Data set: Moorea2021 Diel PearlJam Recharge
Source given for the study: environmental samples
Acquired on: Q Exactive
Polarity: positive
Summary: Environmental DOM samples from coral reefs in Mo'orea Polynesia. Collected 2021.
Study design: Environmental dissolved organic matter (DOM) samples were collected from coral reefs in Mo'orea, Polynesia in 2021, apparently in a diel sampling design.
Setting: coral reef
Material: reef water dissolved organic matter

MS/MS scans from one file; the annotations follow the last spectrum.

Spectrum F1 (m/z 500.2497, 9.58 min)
major: m/z 451.1964 [C23H31O9+ loss of CH7NO], 323.1489 [C17H23O6+ loss of C7H15NO4], 279.1227 [C15H19O5+], 255.0864 [C12H15O6+], 193.0496 [C10H9O4+], 149.0234 [C8H5O3+], 111.0441 [C6H7O2+]
minor: m/z 421.1853 [C22H29O8+ loss of C2H9NO2], 323.1141 [C16H19O7+ loss of C8H19NO3], 279.0875, 267.1593 [C15H23O4+], 261.1124 [C15H17O4+], 249.1487 [C15H21O3+], 249.1112, 237.0762 [C12H13O5+], 231.1383 [C15H19O2+], 229.1433 [C12H21O4+], 217.0862 [C13H13O3+], 207.0646 [C11H11O4+], 203.1432 [C14H19O+], 187.0966 [C9H15O4+], 179.1068, 173.0808, 163.0385 [C9H7O3+], 161.0806 [C7H13O4+], 155.0704 [C8H11O3+], 143.0703 [C7H11O3+], 129.0546 [C6H9O3+], 115.0754 [C6H11O2+], 97.0649 [C6H9O+], 89.0598, 87.0444 [C4H7O2+], 83.0492 [C5H7O+]
Spectrum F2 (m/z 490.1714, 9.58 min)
major: m/z 473.1442 [C24H25O10+ loss of NH3], 429.1179 [C22H21O9+ loss of C2H7NO], 403.1023 [C20H19O9+ loss of C4H9NO], 193.0494 [C10H9O4+], 149.0233 [C8H5O3+]
minor: m/z 385.0917 [C20H17O8+ loss of C4H11NO2]
Spectrum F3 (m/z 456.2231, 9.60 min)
major: m/z 407.1705 [C21H27O8+ loss of CH7NO], 279.1230 [C15H19O5+ loss of C7H15NO4], 193.0497 [C10H9O4+]
minor: m/z 421.1856 [C22H29O8+ loss of H2O + NH3], 261.1120, 229.1436 [C12H21O4+], 179.1068, 161.0810, 155.0704, 149.0235 [C8H5O3+], 143.0704 [C7H11O3+], 129.0546 [C6H9O3+], 115.0756 [C6H11O2+], 111.0442 [C6H7O2+], 83.0493
Spectrum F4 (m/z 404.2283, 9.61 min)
major: m/z 387.2017 [C19H31O8+ loss of NH3], 173.0810 [C8H13O4+], 155.0704 [C8H11O3+]
minor: m/z 259.1543 [C13H23O5+ loss of C6H11NO3], 241.1437 [C13H21O4+ loss of C6H13NO4], 157.0862 [C8H13O3+], 129.0547 [C6H9O3+], 111.0441 [C6H7O2+], 101.0598 [C5H9O2+], 83.0493
Spectrum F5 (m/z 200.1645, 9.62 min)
major: m/z 183.1380 [C11H19O2+ loss of NH3], 165.1274 [C11H17O+ loss of H2O + NH3], 147.1168 [C11H15+ loss of 2 H2O + NH3], 95.0855 [C7H11+ loss of C4H11NO2], 85.0649 [C5H9O+ loss of C6H13NO], 81.0700 [C6H9+ loss of C5H13NO2]
minor: m/z 200.1645 [C11H22NO2+ precursor], 137.1325 [C10H17+ loss of CH5NO2], 135.1168, 123.1168 [C9H15+ loss of C2H7NO2], 121.1012 [C9H13+ loss of C2H9NO2], 119.0855 [C9H11+ loss of C2H11NO2], 107.0855 [C8H11+ loss of C3H11NO2], 105.0699 [C8H9+ loss of C3H13NO2], 99.0804 [C6H11O+ loss of C5H11NO], 97.0648 [C6H9O+ loss of C5H13NO], 93.0700 [C7H9+ loss of C4H13NO2], 91.0543 [C7H7+ loss of C4H15NO2], 83.0857 [C6H11+ loss of C5H11NO2], 79.0544 [C6H7+ loss of C5H15NO2]
Spectrum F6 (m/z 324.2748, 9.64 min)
major: m/z 307.2482 [C16H35O5+ loss of NH3], 195.1229 [C8H19O5+ loss of C8H19N], 133.0860 [C6H13O3+ loss of C10H25NO2], 89.0598 [C4H9O2+]
minor: m/z 289.1799, 289.1219, 177.1125 [C8H17O4+ loss of C8H21NO], 151.0966 [C6H15O4+ loss of C10H23NO], 145.0650, 114.0993, 113.0962 [C7H13O+], 107.0704 [C4H11O3+], 96.0891, 95.0856 [C7H11+]
Spectrum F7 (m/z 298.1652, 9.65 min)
major: m/z 176.1072 [C11H14NO+ loss of C4H10O4], 172.1334 [C9H18NO2+ loss of C6H6O3], 163.0755 [C10H11O2+ loss of C5H13NO3], 161.0810 [C7H13O4+ loss of C8H11NO], 154.1228 [C9H16NO+ loss of C6H8O4], 111.0443 [C6H7O2+ loss of C9H17NO3], 105.0336 [C7H5O+ loss of C8H19NO4], 101.0599 [C5H9O2+ loss of C10H15NO3]
minor: m/z 281.1747, 263.1993, 263.1645, 253.1627, 249.1479, 249.1118 [C14H17O4+ loss of CH7NO], 245.1901, 235.1692, 203.1060, 185.0571, 175.1479 [C13H19+ loss of C2H5NO5], 173.1175 [C9H17O3+ loss of C6H7NO2], 155.1064 [C9H15O2+ loss of C6H9NO3], 155.0701 [C8H11O3+ loss of C7H13NO2], 149.0960, 143.0705 [C7H11O3+ loss of C8H13NO2], 137.0961 [C9H13O+ loss of C6H11NO4], 129.0546 [C6H9O3+ loss of C9H15NO2], 121.0649 [C8H9O+ loss of C7H15NO4], 119.0856 [C9H11+ loss of C6H13NO5], 115.0755 [C6H11O2+ loss of C9H13NO3], 109.1013 [C8H13+ loss of C7H11NO5], 103.0754 [C5H11O2+ loss of C10H13NO3], 97.0647 [C6H9O+], 95.0856 [C7H11+], 91.0542, 83.0856, 83.0492 [C5H7O+]
Spectrum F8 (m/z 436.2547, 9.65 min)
major: m/z 215.1281 [C11H19O4+], 187.0967 [C9H15O4+]
minor: m/z 277.1646 [C13H25O6+ loss of C7H13NO3], 245.1385 [C12H21O5+ loss of C8H17NO4], 217.1072, 189.1123 [C9H17O4+], 183.1023, 161.0812 [C7H13O4+], 157.0861 [C8H13O3+], 155.0704 [C8H11O3+], 143.1069, 143.0704 [C7H11O3+], 139.0754 [C8H11O2+], 129.0547 [C6H9O3+], 127.0755 [C7H11O2+], 115.0755 [C6H11O2+], 111.0805 [C7H11O+], 111.0442 [C6H7O2+], 99.0442 [C5H7O2+], 83.0858 [C6H11+], 83.0493
Spectrum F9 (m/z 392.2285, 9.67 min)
major: m/z 215.1281 [C11H19O4+ loss of C7H15NO4], 149.0235 [C8H5O3+], 143.0704 [C7H11O3+], 111.0442 [C6H7O2+]
minor: m/z 375.2169, 343.2116, 329.2103, 215.1074 [C14H15O2+ loss of C4H19NO6], 187.0962 [C9H15O4+], 173.0818 [C8H13O4+], 171.1017 [C9H15O3+], 163.0749 [C10H11O2+], 161.0811 [C7H13O4+], 153.0909 [C9H13O2+], 150.0267, 149.0958, 133.1014 [C10H13+], 129.0549 [C6H9O3+], 127.0754 [C7H11O2+], 123.0804 [C8H11O+], 119.0855, 117.0546 [C5H9O3+], 115.0756 [C6H11O2+], 109.0653 [C7H9O+], 107.0855 [C8H11+], 105.0699 [C8H9+], 103.0388 [C4H7O3+], 101.0598 [C5H9O2+], 99.0442 [C5H7O2+], 97.0649 [C6H9O+], 95.0855 [C7H11+], 95.0492 [C6H7O+], 93.0699 [C7H9+], 85.0649 [C5H9O+], 83.0493 [C5H7O+], 81.0700 [C6H9+]
Spectrum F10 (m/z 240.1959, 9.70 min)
major: m/z 240.1960 [C14H26NO2+ precursor], 194.1905 [C13H24N+ loss of CH2O2], 95.0856 [C7H11+ loss of C7H15NO2]
minor: m/z 222.1854 [C14H24NO+ loss of H2O], 212.2012 [C13H26NO+ loss of CO], 204.1749 [C14H22N+ loss of 2 H2O], 195.1746 [C13H23O+ loss of CH3NO], 187.1482 [C14H19+ loss of 2 H2O + NH3], 177.1640 [C13H21+ loss of CH5NO2], 152.1436 [C10H18N+ loss of C4H8O2], 149.1322, 145.1014 [C11H13+ loss of C3H13NO2], 139.1125, 138.1279 [C9H16N+ loss of C5H10O2], 135.1169 [C10H15+ loss of C4H11NO2], 128.1071, 125.0965 [C8H13O+ loss of C6H13NO], 124.1123 [C8H14N+ loss of C6H12O2], 123.1166, 121.1013 [C9H13+ loss of C5H13NO2], 114.0915 [C6H12NO+ loss of C8H14O], 111.1170 [C8H15+ loss of C6H11NO2], 111.0804 [C7H11O+ loss of C7H15NO], 110.0966 [C7H12N+ loss of C7H14O2], 109.1013 [C8H13+ loss of C6H13NO2], 107.0857 [C8H11+ loss of C6H15NO2], 100.1122 [C6H14N+ loss of C8H12O2], 100.0758 [C5H10NO+ loss of C9H16O], 97.1013 [C7H13+ loss of C7H13NO2], 97.0650 [C6H9O+ loss of C8H17NO], 93.0700 [C7H9+ loss of C7H17NO2], 86.0603, 85.1012 [C6H13+ loss of C8H13NO2], 83.0858 [C6H11+ loss of C8H15NO2], 81.0701 [C6H9+ loss of C8H17NO2], 79.0545 [C6H7+ loss of C8H19NO2]
Spectrum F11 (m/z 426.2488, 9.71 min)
major: m/z 249.1330 [C11H21O6+ loss of C11H15NO], 217.1073 [C10H17O5+], 187.0969 [C9H15O4+], 161.0962 [C11H13O+], 161.0600 [C10H9O2+]
minor: m/z 409.1468, 368.2493, 285.2420 [C17H33O3+ loss of C5H3NO4], 237.0754, 175.1121, 173.0811 [C8H13O4+], 161.0814 [C7H13O4+], 155.0703 [C8H11O3+], 153.0912, 145.1010, 143.0706 [C7H11O3+], 133.1013, 133.0649 [C9H9O+], 131.0857, 129.0546 [C6H9O3+], 123.0805, 121.1012 [C9H13+], 121.0648, 115.0755 [C6H11O2+], 111.0804 [C7H11O+], 111.0442 [C6H7O2+], 109.1013, 107.0856 [C8H11+], 105.0699 [C8H9+], 97.0649 [C6H9O+], 95.0856 [C7H11+], 93.0699 [C7H9+], 89.0597 [C4H9O2+], 85.0652, 83.0855 [C6H11+], 81.0702
Spectrum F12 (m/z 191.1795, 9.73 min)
major: m/z 191.1792 [C14H23+ precursor], 173.1328, 161.1327 [C12H17+ loss of C2H6], 159.1168, 149.1328 [C11H17+ loss of C3H6], 149.0964, 145.1010, 135.1169 [C10H15+ loss of C4H8], 135.0806, 133.1012 [C10H13+ loss of C4H10], 131.0858, 121.1012 [C9H13+ loss of C5H10], 121.0648, 119.0857 [C9H11+ loss of C5H12], 107.0857 [C8H11+ loss of C6H12], 105.0698 [C8H9+ loss of C6H14], 95.0855 [C7H11+ loss of C7H12], 93.0701 [C7H9+ loss of C7H14]
minor: m/z 176.1200, 173.0964, 173.0600, 163.1486 [C12H19+ loss of C2H4], 163.1121, 158.1090, 148.0882, 147.1167 [C11H15+ loss of C3H8], 133.1106, 123.0799, 117.0702, 109.0649, 107.0491, 95.0493, 91.0544 [C7H7+ loss of C7H16], 83.0859 [C6H11+ loss of C8H12], 81.0702 [C6H9+ loss of C8H14], 79.0546 [C6H7+ loss of C8H16]
Spectrum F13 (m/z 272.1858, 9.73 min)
major: m/z 172.1332 [C9H18NO2+ loss of C5H8O2], 156.1020 [C8H14NO2+ loss of C6H12O2], 112.1121 [C7H14N+ loss of C7H12O4]
minor: m/z 240.1958, 130.1226, 128.0706 [C6H10NO2+ loss of C8H16O2], 84.0809 [C5H10N+ loss of C9H16O4]
Spectrum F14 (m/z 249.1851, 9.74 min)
major: m/z 249.1851 [C16H25O2+ precursor], 231.1746 [C16H23O+ loss of H2O], 207.1745 [C14H23O+ loss of C2H2O], 205.1589 [C14H21O+ loss of C2H4O], 191.1431 [C13H19O+ loss of C3H6O], 189.1639 [C14H21+ loss of C2H4O2], 173.1326 [C13H17+ loss of C3H8O2], 133.1013 [C10H13+ loss of C6H12O2], 119.0856 [C9H11+ loss of C7H14O2], 95.0856 [C7H11+ loss of C9H14O2]
minor: m/z 213.1639 [C16H21+ loss of 2 H2O], 193.1225 [C12H17O2+ loss of C4H8], 189.1278 [C13H17O+ loss of C3H8O], 187.1481 [C14H19+ loss of C2H6O2], 185.1327 [C14H17+ loss of C2H8O2], 175.1120 [C12H15O+ loss of C4H10O], 171.1170 [C13H15+ loss of C3H10O2], 163.1481 [C12H19+ loss of C4H6O2], 163.1120 [C11H15O+ loss of C5H10O], 161.1326 [C12H17+ loss of C4H8O2], 149.1327 [C11H17+ loss of C5H8O2], 149.0962 [C10H13O+ loss of C6H12O], 147.1169 [C11H15+ loss of C5H10O2], 147.0805 [C10H11O+ loss of C6H14O], 145.1013 [C11H13+ loss of C5H12O2], 137.0962 [C9H13O+ loss of C7H12O], 135.1169 [C10H15+ loss of C6H10O2], 135.0806 [C9H11O+ loss of C7H14O], 131.0856 [C10H11+ loss of C6H14O2], 121.1013 [C9H13+ loss of C7H12O2], 111.0805 [C7H11O+ loss of C9H14O], 111.0442 [C6H7O2+ loss of C10H18], 109.1013 [C8H13+ loss of C8H12O2], 107.0856 [C8H11+ loss of C8H14O2], 93.0700 [C7H9+ loss of C9H16O2], 83.0857 [C6H11+ loss of C10H14O2]
Spectrum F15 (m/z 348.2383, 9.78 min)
major: m/z 171.1017 [C9H15O3+ loss of C8H19NO3], 161.0810 [C7H13O4+ loss of C10H21NO2], 153.1277 [C10H17O+ loss of C7H17NO5], 153.0910 [C9H13O2+ loss of C8H21NO4], 143.0705 [C7H11O3+], 139.0754 [C8H11O2+], 135.1169 [C10H15+], 133.0286 [C8H5O2+], 129.0547 [C6H9O3+], 115.0755 [C6H11O2+], 111.0805 [C7H11O+], 111.0441 [C6H7O2+], 93.0699 [C7H9+]
minor: m/z 331.2151, 330.3157, 299.1865 [C16H27O5+ loss of CH7NO], 281.1745 [C16H25O4+ loss of CH9NO2], 185.1538 [C11H21O2+ loss of C6H13NO4], 171.1376 [C10H19O2+ loss of C7H15NO4], 147.0655 [C6H11O4+], 147.0443 [C9H7O2+], 131.0705 [C6H11O3+], 127.1116 [C8H15O+], 124.1204, 123.1170 [C9H15+], 121.1013 [C9H13+], 109.1015 [C8H13+], 107.0857 [C8H11+], 101.0600 [C5H9O2+], 99.0440 [C5H7O2+], 97.0647 [C6H9O+], 95.0856 [C7H11+], 85.0649 [C5H9O+], 83.0857 [C6H11+], 83.0493 [C5H7O+], 81.0700 [C6H9+]
Spectrum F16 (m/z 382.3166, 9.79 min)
major: m/z 382.3116, 365.2906 [C19H41O6+ loss of NH3], 173.1539 [C10H21O2+], 117.0912 [C6H13O2+], 115.1119 [C7H15O+]
minor: m/z 364.2994, 347.2224, 341.2099, 333.2086, 319.2279, 239.1437, 231.1960, 175.1333 [C9H19O3+], 163.0757, 159.1177 [C12H15+], 155.1069 [C9H15O2+], 153.0914 [C9H13O2+], 143.1070 [C8H15O2+], 137.0965 [C9H13O+], 133.1013, 125.0965 [C8H13O+], 123.0805 [C8H11O+], 121.1016 [C9H13+], 119.0858 [C9H11+], 115.0756 [C6H11O2+], 109.1014 [C8H13+], 107.0858 [C8H11+], 105.0701, 105.0337, 101.0964 [C6H13O+], 97.1014 [C7H13+], 97.0650, 95.0858 [C7H11+], 93.0700 [C7H9+], 83.0855, 81.0702 [C6H9+]
Spectrum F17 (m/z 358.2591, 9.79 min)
major: m/z 326.2329 [C18H32NO4+ loss of CH4O], 216.1961 [C12H26NO2+ loss of C7H10O3], 198.1853 [C12H24NO+ loss of C7H12O4], 181.1588 [C12H21O+ loss of C7H15NO4], 163.1483 [C12H19+ loss of C7H17NO5], 161.0811 [C7H13O4+ loss of C12H23NO], 143.0704 [C7H11O3+], 129.0547 [C6H9O3+], 128.0706 [C6H10NO2+], 115.0754 [C6H11O2+], 111.0442 [C6H7O2+]
minor: m/z 358.2584 [C19H36NO5+ precursor], 309.2072 [C18H29O4+ loss of CH7NO], 258.2067 [C14H28NO3+ loss of C5H8O2], 241.1428 [C13H21O4+ loss of C6H15NO], 199.1692 [C12H23O2+ loss of C7H13NO3], 180.1744 [C12H22N+ loss of C7H14O5], 149.0963 [C10H13O+], 147.0654 [C6H11O4+], 135.1168 [C10H15+], 125.0964 [C8H13O+], 121.1014 [C9H13+], 117.0547 [C5H9O3+], 115.0394 [C5H7O3+], 111.0802 [C7H11O+], 109.1015 [C8H13+], 107.0857 [C8H11+], 101.0599 [C5H9O2+], 100.0759 [C5H10NO+], 97.1013 [C7H13+], 97.0649 [C6H9O+], 95.0856 [C7H11+], 93.0702 [C7H9+], 83.0858 [C6H11+], 83.0494 [C5H7O+], 81.0701 [C6H9+]
Spectrum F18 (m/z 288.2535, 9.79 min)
major: m/z 227.2008 [C14H27O2+ loss of C2H7NO], 106.0864 [C4H12NO2+ loss of C12H22O], 88.0759 [C4H10NO+]
minor: m/z 270.2422, 253.1797, 239.1646, 221.1540, 215.0836, 193.1588 [C13H21O+ loss of C3H13NO2], 155.1067 [C9H15O2+ loss of C7H19NO], 109.1013 [C8H13+ loss of C8H21NO3], 95.0855 [C7H11+ loss of C9H23NO3]

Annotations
F1 (500.2497): Ion C24H38NO10+, likely [M+NH4]+ of C24H34O10; structure open.
F2 (490.1714): Ion C24H28NO10+, likely [M+NH4]+ of C24H24O10; structure open. Class: Carboxylic acids and derivatives.
Chance of each structure for C24H24O10 [M+NH4]+: O=C1OCCOCCOC(=O)c2ccc(cc2)C(=O)OCCOCCOC(=O)c2ccc1cc2, p=22%; O=C1OCCOCCOC(=O)c2cccc(c2)C(=O)OCCOCCOC(=O)c2cccc1c2, p=13%; O=C1OCCOCCOC(=O)c2ccccc2C(=O)OCCOCCOC(=O)c2ccccc21, p=5%; something else, p=60%
F3 (456.2231): Ion C22H34NO9+, likely [M+NH4]+ of C22H30O9; structure open. Confidence 0.93.
F4 (404.2283): Ion C19H34NO8+, likely [M+NH4]+ of C19H30O8; structure open. Class: Carboxylic acids and derivatives. Confidence 0.98.
Chance of each structure for C19H30O8 [M+NH4]+: CC1(C)COC(=O)CCCCC(=O)OCCOC(=O)CCCCC(=O)OC1, p=43%; something else, p=57%
F5 (200.1645): Composition C11H22NO2+; not identified further. Confidence 0.96.
F6 (324.2748): Ion C16H38NO5+, likely [M+NH4]+ of C16H34O5; structure open. Class: Organooxygen compounds. Confidence 0.99.
Chance of each structure for C16H34O5 [M+NH4]+: CCCCCCCCOCCOCCOCCOCCO, p=18%; something else, p=82%
F7 (298.1652): Composition C15H24NO5+; not identified further.
F8 (436.2547): Ion C20H38NO9+, likely [M+NH4]+ of C20H34O9; structure open. Class: Carboxylic acids and derivatives. Confidence 0.99.
F9 (392.2285): Ion C18H34NO8+, likely [M+NH4]+ of C18H30O8; structure open. Confidence 0.95.
F10 (240.1959): Composition C14H26NO2+; not identified further.
F11 (426.2488): Ion C22H36NO7+, likely [M+NH4]+ of C22H32O7; structure open. Confidence 0.90.
F12 (191.1795): Composition C14H23+; not identified further. Confidence 1.00.
F13 (272.1858): Ion C14H26NO4+, likely [M+H]+ of C14H25NO4; structure open. Class: Piperidines.
Chance of each structure for C14H25NO4 [M+H]+: CC(=O)OCCC1CCCCN1C(=O)OC(C)(C)C, p=28%; butan-2-yl 2-(2-acetyloxyethyl)piperidine-1-carboxylate, CCC(C)OC(=O)N1CCCCC1CCOC(C)=O (in silico), p=3%; something else, p=69%
F14 (249.1851): Composition C16H25O2+; not identified further.
F15 (348.2383): Composition C17H34NO6+; not identified further.
F16 (382.3166): Ion C19H44NO6+, likely [M+NH4]+ of C19H40O6; structure open. Class: Organooxygen compounds. Confidence 0.93.
Chance of each structure for C19H40O6 [M+NH4]+: 5,8,11,14-tetramethyl-4,7,10,13,16-pentaoxaicosan-2-ol, CCCCOCC(C)OCC(C)OCC(C)OCC(C)OCC(C)O, p=47%; CCCCOC(C)COC(C)COC(C)COC(C)COC(C)CO, p=11%; CC(C)COC(C)COC(C)COC(C)COC(C)COC(C)CO, p=9%; something else, p=33%
F17 (358.2591): Composition C19H36NO5+; not identified further. Class: Fatty Acyls.
F18 (288.2535): Ion C16H34NO3+, likely [M+H]+ of C16H33NO3; structure open. Confidence 0.95.
Chance of each structure for C16H33NO3 [M+H]+: Lauryl diethanolamide, CCCCCCCCCCCC(=O)N(CCO)CCO, p=49%; something else, p=51%
